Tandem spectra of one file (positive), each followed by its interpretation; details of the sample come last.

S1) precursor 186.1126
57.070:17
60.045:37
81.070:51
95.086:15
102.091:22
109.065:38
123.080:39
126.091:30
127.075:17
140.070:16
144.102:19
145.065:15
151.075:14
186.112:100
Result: Ion formula C9H16NO3+; adduct and structure open. Elutes at 0.6 min.
Peaks:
186.112 C9H16NO3+ precursor
151.075 C9H11O2+
144.102 C7H14NO2+
140.070 C7H10NO2+
127.075 C7H11O2+
126.091 C7H12NO+
123.080 C8H11O+
109.065 C7H9O+
102.091 C5H12NO+
95.086 C7H11+
81.070 C6H9+
60.045 C2H6NO+
57.070 C4H9+

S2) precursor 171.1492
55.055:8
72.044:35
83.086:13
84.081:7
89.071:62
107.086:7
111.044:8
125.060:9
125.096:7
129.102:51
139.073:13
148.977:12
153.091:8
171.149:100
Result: Ion C9H19N2O+, likely [M+H]+ of C9H18N2O; structure open. Elutes at 0.6 min.
Peaks:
171.149 C9H19N2O+ precursor
129.102 C6H13N2O+
125.096 C8H13O+
107.086 C8H11+
89.071 C3H9N2O+
84.081 C5H10N+
83.086 C6H11+
72.044 C3H6NO+
55.055 C4H7+

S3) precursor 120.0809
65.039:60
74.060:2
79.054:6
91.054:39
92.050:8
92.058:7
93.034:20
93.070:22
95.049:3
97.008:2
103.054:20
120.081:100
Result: Ion formula C8H10N+; adduct and structure open. Elutes at 0.6 min.
Peaks:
120.081 C8H10N+ precursor
103.054 C8H7+
93.070 C7H9+
92.050 C6H6N+
91.054 C7H7+
79.054 C6H7+
65.039 C5H5+

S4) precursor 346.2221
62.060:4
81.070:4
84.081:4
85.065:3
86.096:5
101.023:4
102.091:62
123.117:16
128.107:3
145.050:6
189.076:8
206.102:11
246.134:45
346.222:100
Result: Ion C17H32NO6+, likely [M+H]+ of C17H31NO6; structure open. Elutes at 0.6 min.
Structure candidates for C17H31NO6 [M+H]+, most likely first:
CC1(C)CC(O)CC(C)(C)N1CCOC(=O)CCC(=O)OCCO (in silico): 0.16
COC(=O)CC(OCCN1C(C)(C)CC(O)CC1(C)C)C(=O)OC: 0.03
other: 0.81
Peaks:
346.222 C17H32NO6+ precursor
246.134 C11H20NO5+
206.102 C8H16NO5+
189.076 C8H13O5+
145.050 C6H9O4+
128.107 C7H14NO+
123.117 C9H15+
102.091 C5H12NO+
101.023 C4H5O3+
86.096 C5H12N+
85.065 C5H9O+
84.081 C5H10N+
81.070 C6H9+
62.060 C2H8NO+

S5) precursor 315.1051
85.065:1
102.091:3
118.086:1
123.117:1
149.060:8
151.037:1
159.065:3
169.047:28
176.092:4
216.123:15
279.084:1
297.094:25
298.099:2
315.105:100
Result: Ion formula C12H20NaO8+; adduct and structure open. Elutes at 0.6 min.
Peaks:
315.105 C12H20NaO8+ precursor
297.094 C12H18NaO7+
169.047 C6H10NaO4+
159.065 C7H11O4+
151.037 C6H8NaO3+
149.060 C9H9O2+
123.117 C9H15+
85.065 C5H9O+

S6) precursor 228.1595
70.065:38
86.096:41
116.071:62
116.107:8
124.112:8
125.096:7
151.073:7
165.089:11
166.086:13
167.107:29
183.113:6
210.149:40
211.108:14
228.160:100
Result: Ion formula C12H22NO3+; adduct and structure open. Elutes at 0.6 min.
Peaks:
228.160 C12H22NO3+ precursor
210.149 C12H20NO2+
167.107 C10H15O2+
166.086 C9H12NO2+
125.096 C8H13O+
124.112 C8H14N+
116.107 C6H14NO+
116.071 C5H10NO2+
86.096 C5H12N+
70.065 C4H8N+

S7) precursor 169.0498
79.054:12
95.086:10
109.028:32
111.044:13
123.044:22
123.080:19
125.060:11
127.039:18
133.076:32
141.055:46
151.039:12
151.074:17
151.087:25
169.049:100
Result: Ion formula C8H9O4+; adduct and structure open. Elutes at 0.6 min.
Peaks:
169.049 C8H9O4+ precursor
151.039 C8H7O3+
141.055 C7H9O3+
127.039 C6H7O3+
125.060 C7H9O2+
123.044 C7H7O2+
111.044 C6H7O2+
109.028 C6H5O2+
79.054 C6H7+

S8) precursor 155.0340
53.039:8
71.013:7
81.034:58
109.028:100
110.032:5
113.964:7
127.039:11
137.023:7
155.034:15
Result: Ion formula C7H7O4+; adduct and structure open. Elutes at 0.7 min.
Peaks:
155.034 C7H7O4+ precursor
137.023 C7H5O3+
127.039 C6H7O3+
109.028 C6H5O2+
81.034 C5H5O+
71.013 C3H3O2+
53.039 C4H5+

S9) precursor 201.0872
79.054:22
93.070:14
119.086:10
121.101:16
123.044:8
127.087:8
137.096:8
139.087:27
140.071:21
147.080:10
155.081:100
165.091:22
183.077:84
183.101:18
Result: Ion C8H13N2O4+, likely [M+H]+ of C8H12N2O4; structure open. Elutes at 0.7 min.
Peaks:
183.077 C8H11N2O3+
155.081 C7H11N2O2+
140.071 C7H10NO2+
139.087 C7H11N2O+
127.087 C6H11N2O+
123.044 C7H7O2+
93.070 C7H9+
79.054 C6H7+

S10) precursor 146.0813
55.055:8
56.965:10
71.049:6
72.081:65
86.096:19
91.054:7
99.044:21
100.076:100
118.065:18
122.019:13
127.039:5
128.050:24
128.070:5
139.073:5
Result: Ion C6H12NO3+, likely [M+H]+ of C6H11NO3; structure open. Class: Carboxylic acids and derivatives. Elutes at 0.7 min.
Structure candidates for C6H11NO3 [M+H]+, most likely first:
2-formamido-3-methylbutanoic acid, CC(C)C(NC=O)C(=O)O: 0.48
other: 0.52
Peaks:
128.070 C6H10NO2+
100.076 C5H10NO+
99.044 C5H7O2+
72.081 C4H10N+
71.049 C4H7O+
55.055 C4H7+

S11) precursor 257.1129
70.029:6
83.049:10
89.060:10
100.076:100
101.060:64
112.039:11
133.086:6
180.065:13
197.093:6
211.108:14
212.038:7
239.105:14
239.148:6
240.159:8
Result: Tentative composition C11H17N2O5+. Elutes at 0.8 min.
Peaks:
211.108 C10H15N2O3+
197.093 C9H13N2O3+
180.065 C9H10NO3+
133.086 C6H13O3+
112.039 C5H6NO2+
101.060 C5H9O2+
100.076 C5H10NO+
89.060 C4H9O2+
83.049 C5H7O+
70.029 C3H4NO+

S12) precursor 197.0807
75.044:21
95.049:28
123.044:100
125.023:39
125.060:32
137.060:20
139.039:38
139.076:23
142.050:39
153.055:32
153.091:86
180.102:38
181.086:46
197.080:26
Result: Ion formula C10H13O4+; adduct and structure open. Elutes at 0.8 min.
Peaks:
197.080 C10H13O4+ precursor
153.091 C9H13O2+
153.055 C8H9O3+
139.076 C8H11O2+
139.039 C7H7O3+
137.060 C8H9O2+
125.060 C7H9O2+
125.023 C6H5O3+
123.044 C7H7O2+
95.049 C6H7O+
75.044 C3H7O2+

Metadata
MS platform: Q Exactive
Run type: pooled QC
Method: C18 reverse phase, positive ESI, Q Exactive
Project: Chemical and Genetic Fungal Diversity
